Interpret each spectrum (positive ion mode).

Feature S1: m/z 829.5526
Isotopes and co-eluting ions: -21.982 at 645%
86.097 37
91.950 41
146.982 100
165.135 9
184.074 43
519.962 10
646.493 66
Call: No annotation. Eluted at 458 s. Collision energy 27.5.

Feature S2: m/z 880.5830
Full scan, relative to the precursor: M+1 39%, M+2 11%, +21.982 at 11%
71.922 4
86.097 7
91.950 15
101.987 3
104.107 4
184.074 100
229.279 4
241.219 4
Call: Main product ions: 184.074 C5H15NO4P+, 86.097 C5H12N+. [M+H]+ of PC 44:11, C52H82NO8P (rule-based lipid annotation). Eluted at 458 s. Collision energy 27.5.

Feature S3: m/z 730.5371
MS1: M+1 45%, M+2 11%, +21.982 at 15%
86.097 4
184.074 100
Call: The ion is C40H77NO8P+. Likely class: Glycerophospholipids. Estimated probability 1.00. Eluted at 459 s. Collision energy 27.5.

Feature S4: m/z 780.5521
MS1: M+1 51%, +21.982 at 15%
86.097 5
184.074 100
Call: Likely formula C44H78NO8P ([M+H]+, ion C44H79NO8P+). Likely class: Glycerophospholipids. Estimated probability 1.00. Eluted at 461 s. Collision energy 27.5.

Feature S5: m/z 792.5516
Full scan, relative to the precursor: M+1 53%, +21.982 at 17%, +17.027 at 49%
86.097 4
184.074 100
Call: Peaks explained: 184.074 C5H15NO4P+, 86.097 C5H12N+. The ion is C45H79NO8P+. Likely class: Glycerophospholipids. Estimated probability 0.99. Eluted at 461 s. Collision energy 27.5.

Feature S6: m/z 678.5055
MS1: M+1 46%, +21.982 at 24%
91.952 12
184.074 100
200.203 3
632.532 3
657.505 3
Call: Fragments are those of a phosphatidylcholine. Mass fits PC 28:0, C36H72NO8P, as [M+H]+. Eluted at 461 s. Collision energy 27.5.

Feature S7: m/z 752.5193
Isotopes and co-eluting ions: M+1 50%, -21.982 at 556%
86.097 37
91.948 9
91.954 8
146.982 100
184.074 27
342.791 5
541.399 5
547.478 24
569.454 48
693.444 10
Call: Assigned ions: 146.982 C2H5NaO4P+, 86.097 C5H12N+. Likely formula C40H76NO8P ([M+Na]+, ion C40H76NNaO8P+). Likely class: Glycerophospholipids. Estimated probability 0.95. Eluted at 466 s. Collision energy 27.5.

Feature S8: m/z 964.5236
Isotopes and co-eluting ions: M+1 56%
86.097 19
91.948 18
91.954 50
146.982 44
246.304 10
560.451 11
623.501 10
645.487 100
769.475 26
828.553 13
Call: Unknown. Eluted at 470 s. Collision energy 27.5.

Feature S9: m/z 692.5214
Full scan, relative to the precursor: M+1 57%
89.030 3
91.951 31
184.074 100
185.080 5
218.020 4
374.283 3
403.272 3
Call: Fragments are those of a phosphatidylcholine. Mass fits PC 29:0, C37H74NO8P, as [M+H]+. Sum composition; the individual chains are not resolved. Eluted at 470 s. Collision energy 27.5.

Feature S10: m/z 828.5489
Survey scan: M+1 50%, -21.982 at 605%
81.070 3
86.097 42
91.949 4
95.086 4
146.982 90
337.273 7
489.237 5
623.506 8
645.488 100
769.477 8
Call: Fragments: 769.477 C43H71NaO8P+, 146.982 C2H5NaO4P+, 86.097 C5H12N+. Likely formula C46H80NO8P ([M+Na]+, ion C46H80NNaO8P+). Likely class: Glycerophospholipids. Estimated probability 0.96. Eluted at 473 s. Collision energy 27.5.

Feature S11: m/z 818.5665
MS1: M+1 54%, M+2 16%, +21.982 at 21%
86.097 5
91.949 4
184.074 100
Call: Assigned ions: 184.074 C5H15NO4P+, 86.097 C5H12N+. The ion is C47H81NO8P+. Likely class: Glycerophospholipids. Estimated probability 0.94. Eluted at 474 s. Collision energy 27.5.

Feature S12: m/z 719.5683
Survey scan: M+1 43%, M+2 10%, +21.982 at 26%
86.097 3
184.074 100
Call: Likely formula C39H79N2O7P ([M+H]+, ion C39H80N2O7P+). Estimated probability 0.91. Eluted at 474 s. Collision energy 27.5.

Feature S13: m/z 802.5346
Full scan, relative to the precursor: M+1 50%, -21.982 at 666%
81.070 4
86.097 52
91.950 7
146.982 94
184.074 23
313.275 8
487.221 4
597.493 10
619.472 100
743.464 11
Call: Peaks explained: 743.464 C41H69NaO8P+, 146.982 C2H5NaO4P+, 86.097 C5H12N+. The ion is C44H78NNaO8P+. Likely class: Glycerophospholipids. Estimated probability 0.99. Eluted at 475 s. Collision energy 27.5.

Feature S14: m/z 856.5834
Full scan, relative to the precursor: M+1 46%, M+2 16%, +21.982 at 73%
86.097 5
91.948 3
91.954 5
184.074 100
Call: Fragment formulas: 184.074 C5H15NO4P+, 86.097 C5H12N+. Fragments are those of a phosphatidylcholine. Mass fits PC 42:9, C50H82NO8P, as [M+H]+. Eluted at 477 s. Collision energy 27.5.

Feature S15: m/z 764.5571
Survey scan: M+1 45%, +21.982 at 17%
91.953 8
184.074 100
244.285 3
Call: ether phosphatidylcholine; PC O-36:6; C44H78NO7P; [M+H]+. Only the total of carbons and double bonds is known. Eluted at 477 s. Collision energy 27.5.

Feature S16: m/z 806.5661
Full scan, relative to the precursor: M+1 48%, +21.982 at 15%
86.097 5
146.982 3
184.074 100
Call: Assigned ions: 184.074 C5H15NO4P+, 86.097 C5H12N+. Lipid PC 38:6 (C46H80NO8P, [M+H]+); chains and positions are not fixed. Estimated probability 0.96. Eluted at 480 s. Collision energy 27.5.

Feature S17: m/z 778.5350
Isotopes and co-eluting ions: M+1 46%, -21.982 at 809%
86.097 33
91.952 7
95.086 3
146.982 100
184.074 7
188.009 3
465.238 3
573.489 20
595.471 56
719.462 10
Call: Likely formula C42H78NO8P ([M+Na]+, ion C42H78NNaO8P+). Likely class: Glycerophospholipids. Estimated probability 0.93. Eluted at 480 s. Collision energy 27.5.

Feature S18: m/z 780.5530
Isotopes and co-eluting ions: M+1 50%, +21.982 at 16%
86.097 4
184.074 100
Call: Fragments: 184.074 C5H15NO4P+, 86.097 C5H12N+. PC 36:5, C44H78NO8P, [M+H]+; phosphatidylcholine by its class-specific fragments. Eluted at 483 s. Collision energy 27.5.

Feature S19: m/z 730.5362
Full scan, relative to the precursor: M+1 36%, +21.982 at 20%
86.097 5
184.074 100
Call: phosphatidylcholine; PC 32:2; C40H76NO8P; [M+H]+. Eluted at 483 s. Collision energy 27.5.

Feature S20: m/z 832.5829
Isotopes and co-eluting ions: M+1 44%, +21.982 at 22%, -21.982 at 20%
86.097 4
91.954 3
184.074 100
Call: [M+H]+ of PC 40:7, C48H82NO8P (rule-based lipid annotation). Only the total of carbons and double bonds is known. Eluted at 483 s. Collision energy 27.5.

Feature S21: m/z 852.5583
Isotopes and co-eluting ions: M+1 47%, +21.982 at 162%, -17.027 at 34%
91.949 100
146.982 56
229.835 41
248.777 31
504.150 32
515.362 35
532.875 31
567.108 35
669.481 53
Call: Unknown. Eluted at 484 s. Collision energy 27.5.

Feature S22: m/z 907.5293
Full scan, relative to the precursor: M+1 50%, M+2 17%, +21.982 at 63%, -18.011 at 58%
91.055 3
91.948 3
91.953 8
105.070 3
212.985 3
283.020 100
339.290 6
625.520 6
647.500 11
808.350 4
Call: Likely formula C47H81O13P ([M+Na]+, ion C47H81NaO13P+). Likely class: Glycerophospholipids. Estimated probability 0.95. Eluted at 486 s. Collision energy 27.5.

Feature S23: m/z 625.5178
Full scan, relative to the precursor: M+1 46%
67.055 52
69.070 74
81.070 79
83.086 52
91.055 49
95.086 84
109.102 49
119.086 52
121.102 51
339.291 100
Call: Likely formula C41H70O5 ([M+H-H2O]+, ion C41H69O4+). Likely class: Glycerolipids. Estimated probability 0.91. Eluted at 486 s. Collision energy 27.5.

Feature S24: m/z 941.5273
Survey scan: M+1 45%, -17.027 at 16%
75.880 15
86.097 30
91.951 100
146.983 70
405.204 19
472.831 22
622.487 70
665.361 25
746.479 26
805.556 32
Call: Not annotated. Eluted at 487 s. Collision energy 27.5.

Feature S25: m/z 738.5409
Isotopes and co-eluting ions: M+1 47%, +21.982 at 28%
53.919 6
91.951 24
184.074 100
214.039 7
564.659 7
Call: ether phosphatidylcholine; PC O-34:5; C42H76NO7P; [M+H]+. Only the total of carbons and double bonds is known. Eluted at 487 s. Collision energy 27.5.

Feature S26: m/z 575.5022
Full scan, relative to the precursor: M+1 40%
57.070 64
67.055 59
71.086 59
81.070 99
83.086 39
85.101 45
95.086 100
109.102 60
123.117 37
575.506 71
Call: Fragment formulas: 95.086 C7H11+, 81.070 C6H9+, 57.070 C4H9+. Likely formula C37H68O5 ([M+H-H2O]+, ion C37H67O4+). Likely class: Glycerolipids. Estimated probability 0.95. Eluted at 489 s. Collision energy 27.5.

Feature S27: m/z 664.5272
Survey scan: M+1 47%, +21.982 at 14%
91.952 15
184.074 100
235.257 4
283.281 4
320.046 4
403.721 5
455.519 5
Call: Lipid: PC O-28:0 (C36H74NO7P, [M+H]+). Eluted at 489 s. Collision energy 27.5.

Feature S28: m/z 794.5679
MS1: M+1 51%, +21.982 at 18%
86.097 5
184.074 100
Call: The ion is C45H81NO8P+. Likely class: Glycerophospholipids. Estimated probability 1.00. Eluted at 492 s. Collision energy 27.5.

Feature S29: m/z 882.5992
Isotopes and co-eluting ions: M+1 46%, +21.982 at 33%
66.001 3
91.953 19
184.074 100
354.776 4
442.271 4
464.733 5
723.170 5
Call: Lipid: PC 44:10 (C52H84NO8P, [M+H]+). Eluted at 492 s. Collision energy 27.5.

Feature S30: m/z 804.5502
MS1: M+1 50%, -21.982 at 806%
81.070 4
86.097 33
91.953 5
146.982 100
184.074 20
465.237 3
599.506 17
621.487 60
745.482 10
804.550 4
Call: Fragments: 745.482 C41H71NaO8P+, 146.982 C2H5NaO4P+, 86.097 C5H12N+. The ion is C44H80NNaO8P+. Likely class: Glycerophospholipids. Estimated probability 0.96. Eluted at 497 s. Collision energy 27.5.

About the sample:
Mass spectrometer: Thermo Q Exactive Orbitrap
Run type: pooled QC
Run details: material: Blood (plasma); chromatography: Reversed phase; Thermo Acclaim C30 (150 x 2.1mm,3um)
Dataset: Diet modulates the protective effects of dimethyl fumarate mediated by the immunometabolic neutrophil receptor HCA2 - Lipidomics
